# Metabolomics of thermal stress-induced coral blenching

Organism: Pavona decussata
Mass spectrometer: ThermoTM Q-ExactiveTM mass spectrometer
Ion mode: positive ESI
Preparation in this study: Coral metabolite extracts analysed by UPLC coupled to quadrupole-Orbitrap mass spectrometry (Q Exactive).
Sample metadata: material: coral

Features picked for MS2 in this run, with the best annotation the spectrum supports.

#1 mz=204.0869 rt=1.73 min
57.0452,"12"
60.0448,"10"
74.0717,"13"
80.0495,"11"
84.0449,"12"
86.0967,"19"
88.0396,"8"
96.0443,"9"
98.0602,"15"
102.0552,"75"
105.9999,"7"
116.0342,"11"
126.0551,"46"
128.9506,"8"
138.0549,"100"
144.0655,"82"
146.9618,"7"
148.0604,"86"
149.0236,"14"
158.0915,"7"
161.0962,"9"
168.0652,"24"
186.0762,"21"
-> The ion is C8H14NO5+. (p = 1.00).
Peak assignments: 60.0448 = C2H6NO+ | 80.0495 = C5H6N+ | 84.0449 = C4H6NO+ | 86.0967 = C5H12N+ | 88.0396 = C3H6NO2+ | 96.0443 = C5H6NO+ | 98.0602 = C5H8NO+ | 102.0552 = C4H8NO2+ | 116.0342 = C4H6NO3+ loss of C4H8O2 | 126.0551 = C6H8NO2+ loss of C2H6O3 | 138.0549 = C7H8NO2+ loss of CH6O3 | 144.0655 = C6H10NO3+ loss of C2H4O2 | 148.0604 = C5H10NO4+ loss of C3H4O | 168.0652 = C8H10NO3+ loss of 2 H2O | 186.0762 = C8H12NO4+ loss of H2O
Ranked candidates: CC(=O)NC1C2OCC(O2)C(O)C1O as [M+H]+ 0.07 | N-acetylglucosamine, CC(=O)NC1C(O)OC(CO)C(O)C1O as [M+H-H2O]+ 0.05 | none of these 0.88

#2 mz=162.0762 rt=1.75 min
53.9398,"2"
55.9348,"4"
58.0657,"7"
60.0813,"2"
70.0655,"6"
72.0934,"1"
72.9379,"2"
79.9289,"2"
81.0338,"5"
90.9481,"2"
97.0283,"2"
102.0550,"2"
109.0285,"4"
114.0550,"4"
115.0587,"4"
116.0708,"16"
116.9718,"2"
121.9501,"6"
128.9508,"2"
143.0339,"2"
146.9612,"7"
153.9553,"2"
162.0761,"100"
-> The ion is C6H12NO4+. (p = 0.99).
Peak assignments: 58.0657 = C3H8N+ | 60.0813 = C3H10N+ | 70.0655 = C4H8N+ loss of C2H4O4 | 81.0338 = C5H5O+ loss of CH7NO3 | 97.0283 = C5H5O2+ loss of CH7NO2 | 102.0550 = C4H8NO2+ loss of C2H4O2 | 109.0285 = C6H5O2+ loss of 2 H2O + NH3 | 114.0550 = C5H8NO2+ loss of CH4O2 | 116.0708 = C5H10NO2+ loss of CH2O2 | 162.0761 = precursor

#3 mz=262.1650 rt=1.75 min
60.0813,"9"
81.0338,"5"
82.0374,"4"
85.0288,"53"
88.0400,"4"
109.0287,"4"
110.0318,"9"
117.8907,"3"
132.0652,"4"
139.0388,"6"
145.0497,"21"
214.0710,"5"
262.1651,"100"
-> Level 3: CAR 5:0;O | C12H23NO5 | [M+H]+.
Peak assignments: 60.0813 = C3H10N+ | 81.0338 = C5H5O+ | 85.0288 = C4H5O2+ | 88.0400 = C3H6NO2+ | 109.0287 = C6H5O2+ | 132.0652 = C5H10NO3+ | 139.0388 = C7H7O3+ | 145.0497 = C6H9O4+ | 262.1651 = precursor

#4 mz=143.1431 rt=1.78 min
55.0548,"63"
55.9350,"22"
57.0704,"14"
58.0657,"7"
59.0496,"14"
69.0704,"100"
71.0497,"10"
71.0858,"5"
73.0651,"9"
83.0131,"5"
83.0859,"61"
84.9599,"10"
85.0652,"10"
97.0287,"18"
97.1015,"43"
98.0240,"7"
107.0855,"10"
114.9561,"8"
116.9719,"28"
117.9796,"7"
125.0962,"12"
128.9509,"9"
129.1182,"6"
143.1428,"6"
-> Likely formula C9H18O ([M+H]+, ion C9H19O+). (p = 0.94).
Peak assignments: 55.0548 = C4H7+ loss of C5H12O | 57.0704 = C4H9+ loss of C5H10O | 59.0496 = C3H7O+ loss of C6H12 | 69.0704 = C5H9+ loss of C4H10O | 71.0497 = C4H7O+ loss of C5H12 | 71.0858 = C5H11+ loss of C4H8O | 73.0651 = C4H9O+ loss of C5H10 | 83.0859 = C6H11+ loss of C3H8O | 85.0652 = C5H9O+ loss of C4H10 | 97.1015 = C7H13+ loss of C2H6O | 143.1428 = precursor

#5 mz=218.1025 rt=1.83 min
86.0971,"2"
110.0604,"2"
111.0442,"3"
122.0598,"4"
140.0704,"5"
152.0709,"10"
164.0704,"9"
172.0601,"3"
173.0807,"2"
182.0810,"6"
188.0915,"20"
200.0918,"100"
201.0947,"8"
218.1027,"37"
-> Likely formula C9H15NO5 ([M+H]+, ion C9H16NO5+). (p = 0.72).
Peak assignments: 122.0598 = C7H8NO+ loss of C2H8O4 | 140.0704 = C7H10NO2+ loss of C2H6O3 | 152.0709 = C8H10NO2+ loss of CH6O3 | 164.0704 = C9H10NO2+ loss of 3 H2O | 182.0810 = C9H12NO3+ loss of 2 H2O | 188.0915 = C8H14NO4+ loss of CH2O | 200.0918 = C9H14NO4+ loss of H2O | 218.1027 = precursor
Ranked candidates for C9H15NO5 [M+H]+: COC1=C(NCO)CC(O)(CO)CC1=O (in silico) 0.20 | O=C1CCC2(CO)C(O)C(O)C(O)CN12 0.05 | none of these 0.75

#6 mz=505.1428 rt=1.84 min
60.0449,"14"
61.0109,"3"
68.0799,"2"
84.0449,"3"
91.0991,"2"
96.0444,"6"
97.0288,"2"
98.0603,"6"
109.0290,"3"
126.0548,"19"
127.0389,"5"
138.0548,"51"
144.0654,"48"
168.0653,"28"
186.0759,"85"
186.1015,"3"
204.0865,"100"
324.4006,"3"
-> The ion is C16H30N2O14P+. Class: Organooxygen compounds. (p = 0.97).
Peak assignments: 60.0449 = C2H6NO+ | 96.0444 = C5H6NO+ | 98.0603 = C5H8NO+ | 126.0548 = C6H8NO2+ | 127.0389 = C6H7O3+ | 138.0548 = C7H8NO2+ | 144.0654 = C6H10NO3+ | 168.0653 = C8H10NO3+ | 186.0759 = C8H12NO4+ | 204.0865 = C8H14NO5+

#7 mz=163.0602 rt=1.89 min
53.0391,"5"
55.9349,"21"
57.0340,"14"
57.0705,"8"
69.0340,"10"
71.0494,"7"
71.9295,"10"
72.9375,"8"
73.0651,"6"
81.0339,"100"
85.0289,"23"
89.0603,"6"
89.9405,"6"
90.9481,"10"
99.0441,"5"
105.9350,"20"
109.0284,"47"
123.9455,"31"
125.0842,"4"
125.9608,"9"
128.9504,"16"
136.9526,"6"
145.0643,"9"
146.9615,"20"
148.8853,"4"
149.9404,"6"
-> The ion is C6H11O5+. (p = 1.00).
Peak assignments: 53.0391 = C4H5+ | 57.0340 = C3H5O+ | 57.0705 = C4H9+ | 69.0340 = C4H5O+ loss of C2H6O4 | 71.0494 = C4H7O+ loss of C2H4O4 | 73.0651 = C4H9O+ loss of C2H2O4 | 81.0339 = C5H5O+ loss of CH6O4 | 85.0289 = C4H5O2+ loss of C2H6O3 | 89.0603 = C4H9O2+ loss of C2H2O3 | 99.0441 = C5H7O2+ loss of CH2O2 + H2O | 109.0284 = C6H5O2+ loss of 3 H2O

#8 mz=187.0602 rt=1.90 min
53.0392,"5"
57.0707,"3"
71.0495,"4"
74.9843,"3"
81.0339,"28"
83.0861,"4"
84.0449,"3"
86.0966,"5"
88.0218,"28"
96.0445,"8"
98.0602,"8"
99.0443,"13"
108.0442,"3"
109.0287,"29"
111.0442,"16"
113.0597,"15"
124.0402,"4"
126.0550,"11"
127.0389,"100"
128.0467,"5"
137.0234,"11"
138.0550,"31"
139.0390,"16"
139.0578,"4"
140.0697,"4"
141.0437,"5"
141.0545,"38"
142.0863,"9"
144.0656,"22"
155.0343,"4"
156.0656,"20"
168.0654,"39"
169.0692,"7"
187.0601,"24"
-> Likely formula C8H10O5 ([M+H]+, ion C8H11O5+). (p = 0.92).
Peak assignments: 53.0392 = C4H5+ | 81.0339 = C5H5O+ | 99.0443 = C5H7O2+ loss of C3H4O3 | 109.0287 = C6H5O2+ loss of C2H6O3 | 111.0442 = C6H7O2+ loss of C2H4O3 | 113.0597 = C6H9O2+ loss of C2H2O3 | 127.0389 = C6H7O3+ loss of C2H4O2 | 137.0234 = C7H5O3+ loss of CH6O2 | 139.0390 = C7H7O3+ loss of CH4O2 | 141.0545 = C7H9O3+ loss of CH2O2 | 155.0343 = C7H7O4+ loss of CH4O | 187.0601 = precursor
